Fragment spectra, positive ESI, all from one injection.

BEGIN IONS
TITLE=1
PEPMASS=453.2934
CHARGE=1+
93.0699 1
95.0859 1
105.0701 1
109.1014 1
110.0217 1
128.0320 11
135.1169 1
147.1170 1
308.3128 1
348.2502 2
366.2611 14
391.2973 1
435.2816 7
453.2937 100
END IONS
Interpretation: C22H42N2NaO6+; most likely C22H42N2O6 as [M+Na]+. No structure assigned. Class: Carboxylic acids and derivatives. Estimated probability 0.99. tR 368 s.
Peak formulas, by exact mass: 93.0699: C7H9+ | 95.0859: C7H11+ | 105.0701: C8H9+ | 110.0217: C3H5NNaO2+ | 128.0320: C3H7NNaO3+ | 135.1169: C10H15+ | 348.2502: C19H35NNaO3+ | 366.2611: C19H37NNaO4+ (loss of C3H5NO2) | 453.2937: precursor
Chance of each structure for C22H42N2O6 [M+Na]+: N-3-hydroxy-13-methyl-hexadecanoyl glycyl-serine, CC(C)CCCCCCCCCCCC(O)CC(=O)NCC(=O)NC(CO)C(=O)O 0.44 | CCCCCCCCCCCCCCC(O)CC(=O)NCC(=O)NC(CO)C(=O)O (in silico) 0.05 | something else 0.51

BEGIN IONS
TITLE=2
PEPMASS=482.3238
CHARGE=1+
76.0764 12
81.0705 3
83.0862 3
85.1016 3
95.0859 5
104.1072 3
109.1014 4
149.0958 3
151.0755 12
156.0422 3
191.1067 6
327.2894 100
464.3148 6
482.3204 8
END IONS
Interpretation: C23H49NO7P+; most likely C23H48NO7P as [M+H]+. No structure assigned. Estimated probability 0.98. tR 370 s.
Peak formulas, by exact mass: 76.0764: C3H10NO+ | 95.0859: C7H11+ | 109.1014: C8H13+ | 151.0755: C9H11O2+ | 191.1067: C12H15O2+ | 327.2894: C20H39O3+ | 464.3148: C23H47NO6P+ (loss of H2O) | 482.3204: precursor
Chance of each structure for C23H48NO7P [M+H]+: CCCCCCCCCCCCCCCCC(=O)OCC(O)COP(=O)(O)OCCNC (in silico) 0.17 | something else 0.83

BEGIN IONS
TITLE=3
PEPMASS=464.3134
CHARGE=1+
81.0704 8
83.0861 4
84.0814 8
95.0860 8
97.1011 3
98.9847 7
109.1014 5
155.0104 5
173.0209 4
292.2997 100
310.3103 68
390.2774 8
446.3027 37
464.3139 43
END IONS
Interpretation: C23H47NO6P+; most likely C23H46NO6P as [M+H]+. No structure assigned. Estimated probability 0.96. tR 372 s.
Peak formulas, by exact mass: 81.0704: C6H9+ | 83.0861: C6H11+ | 84.0814: C5H10N+ | 95.0860: C7H11+ | 98.9847: H4O4P+ | 109.1014: C8H13+ | 155.0104: C3H8O5P+ | 173.0209: C3H10O6P+ | 292.2997: C20H38N+ | 310.3103: C20H40NO+ | 390.2774: C20H41NO4P+ (loss of C3H6O2) | 446.3027: C23H45NO5P+ (loss of H2O) | 464.3139: precursor
Chance of each structure for C23H46NO6P [M+H]+: CCCCCC=CCC=CCCCCCCCCNCCOP(=O)(O)OCC(O)CO (in silico) 0.13 | something else 0.87

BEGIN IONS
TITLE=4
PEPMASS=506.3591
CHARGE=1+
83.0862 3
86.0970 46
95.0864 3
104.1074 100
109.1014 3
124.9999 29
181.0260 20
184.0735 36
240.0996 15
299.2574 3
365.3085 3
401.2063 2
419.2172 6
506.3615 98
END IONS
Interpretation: [M+H]+ of LPC O-18:2, C26H52NO6P. Estimated probability 0.92. tR 374 s.
Peak formulas, by exact mass: 86.0970: C5H12N+ | 104.1074: C5H14NO+ | 124.9999: C2H6O4P+ | 181.0260: C5H10O5P+ | 184.0735: C5H15NO4P+ | 240.0996: C8H19NO5P+ | 506.3615: precursor

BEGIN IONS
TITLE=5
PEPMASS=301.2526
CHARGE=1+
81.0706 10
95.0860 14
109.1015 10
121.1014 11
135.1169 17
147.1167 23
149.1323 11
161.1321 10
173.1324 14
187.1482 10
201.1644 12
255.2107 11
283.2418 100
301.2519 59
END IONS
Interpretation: The ion is C21H33O+. Estimated probability 1.00. tR 378 s.
Peak formulas, by exact mass: 81.0706: C6H9+ | 95.0860: C7H11+ | 109.1015: C8H13+ | 135.1169: C10H15+ | 147.1167: C11H15+ | 149.1323: C11H17+ | 161.1321: C12H17+ | 173.1324: C13H17+ | 187.1482: C14H19+ | 201.1644: C15H21+ | 255.2107: C19H27+ (loss of C2H6O) | 283.2418: C21H31+ (loss of H2O) | 301.2519: precursor

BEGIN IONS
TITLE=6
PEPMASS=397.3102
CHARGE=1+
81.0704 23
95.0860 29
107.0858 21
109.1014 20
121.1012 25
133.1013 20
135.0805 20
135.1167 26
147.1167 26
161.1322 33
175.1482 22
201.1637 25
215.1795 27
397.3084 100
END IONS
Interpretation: Level 3: related to the [M+H-2H2O]+ ion of Obeticholic acid, CCC1C(O)C2C3CCC(C(C)CCC(=O)O)C3(C)CCC2C2(C)CCC(O)CC12, with +C (+12.0000 Da). Ion formula C27H41O2+. The link is tentative. tR 380 s.
Peak formulas, by exact mass: 81.0704: C6H9+ | 95.0860: C7H11+ | 107.0858: C8H11+ | 109.1014: C8H13+ | 133.1013: C10H13+ | 135.0805: C9H11O+ | 135.1167: C10H15+ | 147.1167: C11H15+ | 161.1322: C12H17+ | 175.1482: C13H19+ | 201.1637: C15H21+ | 215.1795: C16H23+ | 397.3084: precursor

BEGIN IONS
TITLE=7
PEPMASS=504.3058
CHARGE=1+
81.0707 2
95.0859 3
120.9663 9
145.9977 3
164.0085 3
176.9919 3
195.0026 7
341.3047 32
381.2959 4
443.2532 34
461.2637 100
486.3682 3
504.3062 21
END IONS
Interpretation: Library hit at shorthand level: LPE 18:0 | C23H48NO7P | [M+Na]+. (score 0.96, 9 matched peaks). tR 385 s.
Peak formulas, by exact mass: 145.9977: C2H6NNaO3P+ | 164.0085: C2H8NNaO4P+ | 176.9919: C3H7NaO5P+ | 195.0026: C3H9NaO6P+ | 341.3047: C21H41O3+ | 443.2532: C21H41NaO6P+ (loss of C2H7NO) | 461.2637: C21H43NaO7P+ (loss of C2H5N) | 504.3062: precursor

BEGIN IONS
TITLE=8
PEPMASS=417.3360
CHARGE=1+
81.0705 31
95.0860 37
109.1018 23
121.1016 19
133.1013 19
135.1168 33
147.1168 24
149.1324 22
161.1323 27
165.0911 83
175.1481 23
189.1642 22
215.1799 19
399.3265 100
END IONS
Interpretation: The ion is C27H45O3+. Class: Steroids and steroid derivatives. Estimated probability 1.00. tR 387 s.
Peak formulas, by exact mass: 81.0705: C6H9+ | 95.0860: C7H11+ | 109.1018: C8H13+ | 133.1013: C10H13+ | 135.1168: C10H15+ | 147.1168: C11H15+ | 149.1324: C11H17+ | 161.1323: C12H17+ | 165.0911: C10H13O2+ | 175.1481: C13H19+ | 189.1642: C14H21+ | 215.1799: C16H23+ | 399.3265: C27H43O2+ (loss of H2O)

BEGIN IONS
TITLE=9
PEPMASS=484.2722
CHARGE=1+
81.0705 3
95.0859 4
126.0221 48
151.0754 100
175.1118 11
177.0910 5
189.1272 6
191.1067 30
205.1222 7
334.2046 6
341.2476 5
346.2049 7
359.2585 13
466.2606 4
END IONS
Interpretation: The ion is C25H42NO6S+. Estimated probability 1.00. tR 388 s.
Peak formulas, by exact mass: 126.0221: C2H8NO3S+ | 151.0754: C9H11O2+ | 175.1118: C12H15O+ | 177.0910: C11H13O2+ | 189.1272: C13H17O+ | 191.1067: C12H15O2+ | 205.1222: C13H17O2+ | 334.2046: C16H32NO4S+ | 341.2476: C23H33O2+ | 346.2049: C17H32NO4S+ | 359.2585: C23H35O3+

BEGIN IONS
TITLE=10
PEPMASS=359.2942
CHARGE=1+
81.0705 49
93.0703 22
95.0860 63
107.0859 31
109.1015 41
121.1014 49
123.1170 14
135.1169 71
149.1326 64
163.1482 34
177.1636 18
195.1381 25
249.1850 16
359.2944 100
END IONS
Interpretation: The ion is C24H39O2+. Estimated probability 1.00. tR 389 s.
Peak formulas, by exact mass: 81.0705: C6H9+ | 93.0703: C7H9+ | 95.0860: C7H11+ | 107.0859: C8H11+ | 109.1015: C8H13+ | 123.1170: C9H15+ | 135.1169: C10H15+ | 149.1326: C11H17+ | 163.1482: C12H19+ | 177.1636: C13H21+ | 195.1381: C12H19O2+ | 249.1850: C16H25O2+ | 359.2944: precursor

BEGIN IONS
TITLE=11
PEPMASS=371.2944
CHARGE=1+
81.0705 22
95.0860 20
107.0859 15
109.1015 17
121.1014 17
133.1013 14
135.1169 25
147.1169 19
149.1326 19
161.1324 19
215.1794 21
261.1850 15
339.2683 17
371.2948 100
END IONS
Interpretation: The ion is C25H39O2+. Estimated probability 1.00. tR 389 s.
Peak formulas, by exact mass: 81.0705: C6H9+ | 95.0860: C7H11+ | 107.0859: C8H11+ | 109.1015: C8H13+ | 133.1013: C10H13+ | 135.1169: C10H15+ | 147.1169: C11H15+ | 149.1326: C11H17+ | 161.1324: C12H17+ | 215.1794: C16H23+ | 261.1850: C17H25O2+ | 339.2683: C24H35O+ (loss of CH4O) | 371.2948: precursor

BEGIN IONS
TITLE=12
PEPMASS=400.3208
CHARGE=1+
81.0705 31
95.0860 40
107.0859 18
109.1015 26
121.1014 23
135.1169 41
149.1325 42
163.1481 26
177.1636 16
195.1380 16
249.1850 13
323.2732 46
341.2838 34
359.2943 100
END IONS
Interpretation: The ion is C26H42NO2+. Estimated probability 0.97. tR 390 s.
Peak formulas, by exact mass: 81.0705: C6H9+ | 95.0860: C7H11+ | 107.0859: C8H11+ | 109.1015: C8H13+ | 135.1169: C10H15+ | 149.1325: C11H17+ | 163.1481: C12H19+ | 177.1636: C13H21+ | 195.1380: C12H19O2+ | 249.1850: C16H25O2+ | 323.2732: C24H35+ (loss of C2H7NO2) | 341.2838: C24H37O+ (loss of C2H5NO) | 359.2943: C24H39O2+ (loss of C2H3N)

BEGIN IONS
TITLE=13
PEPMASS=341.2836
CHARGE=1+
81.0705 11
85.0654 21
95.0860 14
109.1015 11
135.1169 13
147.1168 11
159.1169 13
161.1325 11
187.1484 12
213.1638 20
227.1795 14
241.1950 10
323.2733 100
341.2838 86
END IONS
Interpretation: The ion is C24H37O+. Estimated probability 1.00. tR 390 s.
Peak formulas, by exact mass: 81.0705: C6H9+ | 85.0654: C5H9O+ | 95.0860: C7H11+ | 109.1015: C8H13+ | 135.1169: C10H15+ | 147.1168: C11H15+ | 159.1169: C12H15+ | 161.1325: C12H17+ | 187.1484: C14H19+ | 213.1638: C16H21+ | 227.1795: C17H23+ | 241.1950: C18H25+ | 323.2733: C24H35+ (loss of H2O) | 341.2838: precursor

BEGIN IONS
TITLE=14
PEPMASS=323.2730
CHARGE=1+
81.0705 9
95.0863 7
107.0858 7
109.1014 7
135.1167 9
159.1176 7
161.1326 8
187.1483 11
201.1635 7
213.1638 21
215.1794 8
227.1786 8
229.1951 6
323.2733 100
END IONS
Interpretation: The ion is C24H35+. Estimated probability 0.94. tR 391 s.
Peak formulas, by exact mass: 81.0705: C6H9+ | 95.0863: C7H11+ | 107.0858: C8H11+ | 109.1014: C8H13+ | 135.1167: C10H15+ | 159.1176: C12H15+ | 161.1326: C12H17+ | 187.1483: C14H19+ | 201.1635: C15H21+ | 213.1638: C16H21+ | 215.1794: C16H23+ | 229.1951: C17H25+ (loss of C7H10) | 323.2733: precursor

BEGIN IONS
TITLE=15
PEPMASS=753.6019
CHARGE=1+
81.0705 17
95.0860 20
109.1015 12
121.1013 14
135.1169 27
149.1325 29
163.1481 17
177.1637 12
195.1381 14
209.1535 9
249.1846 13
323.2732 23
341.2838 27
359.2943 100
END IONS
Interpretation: The ion is C48H81O6+. Estimated probability 1.00. tR 391 s.
Peak formulas, by exact mass: 81.0705: C6H9+ | 95.0860: C7H11+ | 109.1015: C8H13+ | 135.1169: C10H15+ | 149.1325: C11H17+ | 163.1481: C12H19+ | 177.1637: C13H21+ | 195.1381: C12H19O2+ | 209.1535: C13H21O2+ | 249.1846: C16H25O2+ | 323.2732: C24H35+ | 341.2838: C24H37O+ | 359.2943: C24H39O2+

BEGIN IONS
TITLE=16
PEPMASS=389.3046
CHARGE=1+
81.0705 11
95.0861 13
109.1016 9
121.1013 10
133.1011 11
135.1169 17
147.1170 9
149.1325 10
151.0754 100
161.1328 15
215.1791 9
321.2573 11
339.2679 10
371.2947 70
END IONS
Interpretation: The ion is C25H41O3+. Estimated probability 1.00. tR 391 s.
Peak formulas, by exact mass: 81.0705: C6H9+ | 95.0861: C7H11+ | 109.1016: C8H13+ | 133.1011: C10H13+ | 135.1169: C10H15+ | 147.1170: C11H15+ | 149.1325: C11H17+ | 151.0754: C9H11O2+ | 161.1328: C12H17+ | 215.1791: C16H23+ | 321.2573: C24H33+ (loss of CH8O3) | 339.2679: C24H35O+ (loss of CH6O2) | 371.2947: C25H39O2+ (loss of H2O)

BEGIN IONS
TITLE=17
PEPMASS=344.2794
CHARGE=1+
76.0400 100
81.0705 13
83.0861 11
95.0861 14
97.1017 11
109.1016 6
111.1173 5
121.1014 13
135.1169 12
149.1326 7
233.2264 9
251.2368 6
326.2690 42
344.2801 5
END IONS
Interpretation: The ion is C19H38NO4+. Estimated probability 1.00. tR 392 s.
Peak formulas, by exact mass: 76.0400: C2H6NO2+ | 81.0705: C6H9+ | 83.0861: C6H11+ | 95.0861: C7H11+ | 97.1017: C7H13+ | 109.1016: C8H13+ | 111.1173: C8H15+ | 135.1169: C10H15+ | 149.1326: C11H17+ | 233.2264: C17H29+ | 251.2368: C17H31O+ (loss of C2H7NO3) | 326.2690: C19H36NO3+ (loss of H2O) | 344.2801: precursor

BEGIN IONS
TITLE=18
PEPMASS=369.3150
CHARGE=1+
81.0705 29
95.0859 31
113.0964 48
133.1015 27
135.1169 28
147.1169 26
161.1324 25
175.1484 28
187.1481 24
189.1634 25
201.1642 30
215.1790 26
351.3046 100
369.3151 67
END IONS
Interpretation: The ion is C26H41O+. Estimated probability 1.00. tR 394 s.
Peak formulas, by exact mass: 81.0705: C6H9+ | 95.0859: C7H11+ | 113.0964: C7H13O+ | 133.1015: C10H13+ | 135.1169: C10H15+ | 147.1169: C11H15+ | 161.1324: C12H17+ | 175.1484: C13H19+ | 187.1481: C14H19+ | 189.1634: C14H21+ | 201.1642: C15H21+ | 215.1790: C16H23+ | 351.3046: C26H39+ (loss of H2O) | 369.3151: precursor
Chance of each structure: CCC(=O)CCC(C)C1CCC2C3CC=C4CC(O)CCC4(C)C3CCC12C as [M+H-H2O]+ 0.13 | CCC(=O)CCC(C)C1CCC2C3CC(O)C4CC(O)CCC4(C)C3CCC12C as [M+H-2H2O]+ (in silico) 0.04 | CCC(=O)CCC(C)C1CCC2C3C(O)CC4CC(O)CCC4(C)C3CCC12C as [M+H-2H2O]+ (in silico) 0.03 | something else 0.80

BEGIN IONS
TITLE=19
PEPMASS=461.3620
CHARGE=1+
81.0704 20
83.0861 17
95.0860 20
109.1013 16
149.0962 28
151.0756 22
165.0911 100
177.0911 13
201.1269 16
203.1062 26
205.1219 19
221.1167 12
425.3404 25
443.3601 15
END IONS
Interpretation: The ion is C29H49O4+. Class: Prenol lipids. Estimated probability 0.99. tR 398 s.
Peak formulas, by exact mass: 81.0704: C6H9+ | 83.0861: C6H11+ | 95.0860: C7H11+ | 109.1013: C8H13+ | 149.0962: C10H13O+ | 151.0756: C9H11O2+ | 165.0911: C10H13O2+ | 177.0911: C11H13O2+ | 201.1269: C14H17O+ | 203.1062: C13H15O2+ | 205.1219: C13H17O2+ | 221.1167: C13H17O3+ | 425.3404: C29H45O2+ (loss of 2 H2O)

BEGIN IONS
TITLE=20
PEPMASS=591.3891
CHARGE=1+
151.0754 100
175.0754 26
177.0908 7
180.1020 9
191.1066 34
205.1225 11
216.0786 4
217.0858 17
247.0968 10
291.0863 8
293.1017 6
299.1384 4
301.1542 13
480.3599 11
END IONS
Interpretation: The ion is C34H55O8+. Class: Prenol lipids. Estimated probability 0.95. tR 399 s.
Peak formulas, by exact mass: 151.0754: C9H11O2+ | 175.0754: C11H11O2+ | 177.0908: C11H13O2+ | 191.1066: C12H15O2+ | 205.1225: C13H17O2+ | 217.0858: C13H13O3+ | 247.0968: C14H15O4+ | 291.0863: C15H15O6+ | 293.1017: C15H17O6+ | 480.3599: C32H48O3+•

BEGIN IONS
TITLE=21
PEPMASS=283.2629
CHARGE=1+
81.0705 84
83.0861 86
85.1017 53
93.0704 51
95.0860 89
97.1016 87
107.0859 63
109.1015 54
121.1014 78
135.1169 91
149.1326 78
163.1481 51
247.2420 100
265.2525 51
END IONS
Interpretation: The ion is C18H35O2+. Estimated probability 1.00. tR 400 s.
Peak formulas, by exact mass: 81.0705: C6H9+ | 83.0861: C6H11+ | 85.1017: C6H13+ | 93.0704: C7H9+ | 95.0860: C7H11+ | 97.1016: C7H13+ | 107.0859: C8H11+ | 109.1015: C8H13+ | 135.1169: C10H15+ | 149.1326: C11H17+ | 247.2420: C18H31+ (loss of 2 H2O) | 265.2525: C18H33O+ (loss of H2O)

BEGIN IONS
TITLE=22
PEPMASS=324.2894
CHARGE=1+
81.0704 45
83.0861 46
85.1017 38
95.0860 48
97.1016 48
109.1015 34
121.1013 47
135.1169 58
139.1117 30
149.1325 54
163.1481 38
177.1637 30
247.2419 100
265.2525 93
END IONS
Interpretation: Level 3: related to FA 18:1 amide, with +C2H2O (+42.0106 Da). So [M+H]+ of C20H37NO2. Treat the relationship as a lead only. tR 401 s.
Peak formulas, by exact mass: 81.0704: C6H9+ | 83.0861: C6H11+ | 85.1017: C6H13+ | 95.0860: C7H11+ | 97.1016: C7H13+ | 109.1015: C8H13+ | 135.1169: C10H15+ | 139.1117: C9H15O+ | 149.1325: C11H17+ | 163.1481: C12H19+ | 177.1637: C13H21+ | 247.2419: C18H31+ (loss of C2H7NO2) | 265.2525: C18H33O+ (loss of C2H5NO)

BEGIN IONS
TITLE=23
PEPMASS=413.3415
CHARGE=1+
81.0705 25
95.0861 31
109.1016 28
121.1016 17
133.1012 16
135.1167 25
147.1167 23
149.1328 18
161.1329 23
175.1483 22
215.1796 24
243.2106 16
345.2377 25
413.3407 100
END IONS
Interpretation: The ion is C28H45O2+. Class: Steroids and steroid derivatives. Estimated probability 1.00. tR 402 s.
Peak formulas, by exact mass: 81.0705: C6H9+ | 95.0861: C7H11+ | 109.1016: C8H13+ | 133.1012: C10H13+ | 135.1167: C10H15+ | 147.1167: C11H15+ | 149.1328: C11H17+ | 161.1329: C12H17+ | 175.1483: C13H19+ | 215.1796: C16H23+ | 243.2106: C18H27+ | 413.3407: precursor

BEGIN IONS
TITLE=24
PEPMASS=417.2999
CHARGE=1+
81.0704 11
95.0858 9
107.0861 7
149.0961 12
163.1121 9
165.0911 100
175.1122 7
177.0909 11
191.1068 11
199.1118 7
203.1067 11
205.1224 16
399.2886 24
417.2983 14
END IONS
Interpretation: The ion is C26H41O4+. Estimated probability 1.00. tR 403 s.
Peak formulas, by exact mass: 81.0704: C6H9+ | 95.0858: C7H11+ | 107.0861: C8H11+ | 149.0961: C10H13O+ | 163.1121: C11H15O+ | 165.0911: C10H13O2+ | 175.1122: C12H15O+ | 177.0909: C11H13O2+ | 191.1068: C12H15O2+ | 199.1118: C14H15O+ | 203.1067: C13H15O2+ | 205.1224: C13H17O2+ | 399.2886: C26H39O3+ (loss of H2O) | 417.2983: precursor

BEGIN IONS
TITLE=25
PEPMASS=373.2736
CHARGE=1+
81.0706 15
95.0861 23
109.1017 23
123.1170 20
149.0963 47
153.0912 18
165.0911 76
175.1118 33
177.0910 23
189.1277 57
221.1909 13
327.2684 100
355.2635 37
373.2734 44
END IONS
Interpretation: The ion is C24H37O3+. May be an in-source fragment. Estimated probability 0.99. tR 409 s.
Peak formulas, by exact mass: 81.0706: C6H9+ | 95.0861: C7H11+ | 109.1017: C8H13+ | 123.1170: C9H15+ | 149.0963: C10H13O+ | 153.0912: C9H13O2+ | 165.0911: C10H13O2+ | 175.1118: C12H15O+ | 177.0910: C11H13O2+ | 189.1277: C13H17O+ | 221.1909: C15H25O+ | 327.2684: C23H35O+ (loss of CH2O2) | 355.2635: C24H35O2+ (loss of H2O) | 373.2734: precursor

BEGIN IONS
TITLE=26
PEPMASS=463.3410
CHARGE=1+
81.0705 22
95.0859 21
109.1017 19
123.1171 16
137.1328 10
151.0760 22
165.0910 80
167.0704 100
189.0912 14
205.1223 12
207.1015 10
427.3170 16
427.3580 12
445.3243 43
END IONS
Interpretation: The ion is C28H47O5+. Estimated probability 0.98. tR 410 s.
Peak formulas, by exact mass: 81.0705: C6H9+ | 95.0859: C7H11+ | 109.1017: C8H13+ | 123.1171: C9H15+ | 137.1328: C10H17+ | 151.0760: C9H11O2+ | 165.0910: C10H13O2+ | 167.0704: C9H11O3+ | 189.0912: C12H13O2+ | 205.1223: C13H17O2+ | 207.1015: C12H15O3+

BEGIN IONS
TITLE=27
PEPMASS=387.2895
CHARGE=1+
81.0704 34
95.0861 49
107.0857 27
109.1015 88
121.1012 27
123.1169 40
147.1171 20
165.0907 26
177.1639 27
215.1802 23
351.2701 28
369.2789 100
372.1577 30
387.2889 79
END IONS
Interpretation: Level 3: related to the [M+H-2H2O]+ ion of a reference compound, CC1CCC2(CO)C(C(=O)O)=CCCC2C1(C)CCC(CO)CCO, with +C5H8 (+68.0626 Da). Ion formula C25H39O3+. The link is tentative. tR 411 s.
Peak formulas, by exact mass: 81.0704: C6H9+ | 95.0861: C7H11+ | 107.0857: C8H11+ | 109.1015: C8H13+ | 123.1169: C9H15+ | 147.1171: C11H15+ | 177.1639: C13H21+ | 215.1802: C16H23+ | 369.2789: C25H37O2+ (loss of H2O) | 387.2889: precursor

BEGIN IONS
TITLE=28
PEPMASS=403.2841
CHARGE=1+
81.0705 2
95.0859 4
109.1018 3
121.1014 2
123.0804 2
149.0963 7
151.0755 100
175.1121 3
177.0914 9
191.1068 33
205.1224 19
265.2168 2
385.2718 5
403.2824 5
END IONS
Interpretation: The ion is C25H39O4+. Estimated probability 1.00. tR 413 s.
Peak formulas, by exact mass: 95.0859: C7H11+ | 149.0963: C10H13O+ | 151.0755: C9H11O2+ | 177.0914: C11H13O2+ | 191.1068: C12H15O2+ | 205.1224: C13H17O2+ | 403.2824: precursor

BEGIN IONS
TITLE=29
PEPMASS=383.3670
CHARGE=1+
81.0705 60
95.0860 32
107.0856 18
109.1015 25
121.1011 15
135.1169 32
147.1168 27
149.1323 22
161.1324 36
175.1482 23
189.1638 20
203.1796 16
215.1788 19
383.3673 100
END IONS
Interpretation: The ion is C28H47+. Estimated probability 1.00. tR 417 s.
Peak formulas, by exact mass: 81.0705: C6H9+ | 95.0860: C7H11+ | 107.0856: C8H11+ | 109.1015: C8H13+ | 135.1169: C10H15+ | 147.1168: C11H15+ | 149.1323: C11H17+ | 161.1324: C12H17+ | 175.1482: C13H19+ | 189.1638: C14H21+ | 203.1796: C15H23+ | 215.1788: C16H23+ | 383.3673: precursor
Chance of each structure: Campesterol, CC(C)C(C)CCC(C)C1CCC2C3CC=C4CC(O)CCC4(C)C3CCC12C as [M+H-H2O]+ 0.26 | 6alpha-hydroxycampestanol, CC(C)C(C)CCC(C)C1CCC2C3CC(O)C4CC(O)CCC4(C)C3CCC12C as [M+H-2H2O]+ 0.04 | something else 0.70

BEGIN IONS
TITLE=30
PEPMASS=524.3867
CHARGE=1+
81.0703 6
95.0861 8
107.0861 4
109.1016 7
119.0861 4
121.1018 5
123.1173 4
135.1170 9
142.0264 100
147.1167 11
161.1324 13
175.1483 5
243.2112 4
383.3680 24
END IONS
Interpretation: C30H55NO4P+; most likely C30H54NO4P as [M+H]+. No structure assigned. Class: Steroids and steroid derivatives. Estimated probability 0.82. tR 417 s.
Peak formulas, by exact mass: 81.0703: C6H9+ | 95.0861: C7H11+ | 109.1016: C8H13+ | 135.1170: C10H15+ | 142.0264: C2H9NO4P+ | 147.1167: C11H15+ | 161.1324: C12H17+ | 175.1483: C13H19+ | 243.2112: C18H27+ | 383.3680: C28H47+
Chance of each structure for C30H54NO4P [M+H]+: CC(C)C(C)CCC(C)C1CCC2C3CC=C4CC(OP(=O)(O)OCCN)CCC4(C)C3CCC12C (in silico) 0.15 | something else 0.85

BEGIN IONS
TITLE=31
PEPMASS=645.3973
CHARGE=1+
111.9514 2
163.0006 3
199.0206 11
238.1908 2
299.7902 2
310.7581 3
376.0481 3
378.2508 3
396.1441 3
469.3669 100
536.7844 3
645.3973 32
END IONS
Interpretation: The ion is C35H58NaO9+. Estimated probability 0.98. tR 423 s.
Peak formulas, by exact mass: 199.0206: C6H8NaO6+ | 645.3973: precursor

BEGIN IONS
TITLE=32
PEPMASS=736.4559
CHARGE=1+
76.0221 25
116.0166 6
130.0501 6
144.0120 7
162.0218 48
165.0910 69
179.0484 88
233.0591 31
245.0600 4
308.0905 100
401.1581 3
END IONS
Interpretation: The ion is C39H66N3O8S+. Estimated probability 0.96. tR 433 s.
Peak formulas, by exact mass: 76.0221: C2H6NS+ | 116.0166: C4H6NOS+ | 130.0501: C5H8NO3+ | 144.0120: C5H6NO2S+ | 162.0218: C5H8NO3S+ | 165.0910: C10H13O2+ | 308.0905: C10H18N3O6S+

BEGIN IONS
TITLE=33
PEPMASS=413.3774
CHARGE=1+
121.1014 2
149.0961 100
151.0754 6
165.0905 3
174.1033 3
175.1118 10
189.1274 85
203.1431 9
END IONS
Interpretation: The ion is C29H49O+. Estimated probability 1.00. tR 438 s.
Peak formulas, by exact mass: 149.0961: C10H13O+ | 175.1118: C12H15O+ | 189.1274: C13H17O+ | 203.1431: C14H19O+

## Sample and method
Source: Mus musculus
MS platform: Q Exactive
Study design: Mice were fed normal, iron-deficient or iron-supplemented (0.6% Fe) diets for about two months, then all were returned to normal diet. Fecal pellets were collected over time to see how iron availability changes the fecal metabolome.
Treatment: normal diet (control)
Time: day 61
Material: feces
Extract: methanol-water (4:1)
Health: healthy
Method: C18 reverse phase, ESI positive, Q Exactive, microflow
Title: 09182020 Mouse diet study microflow
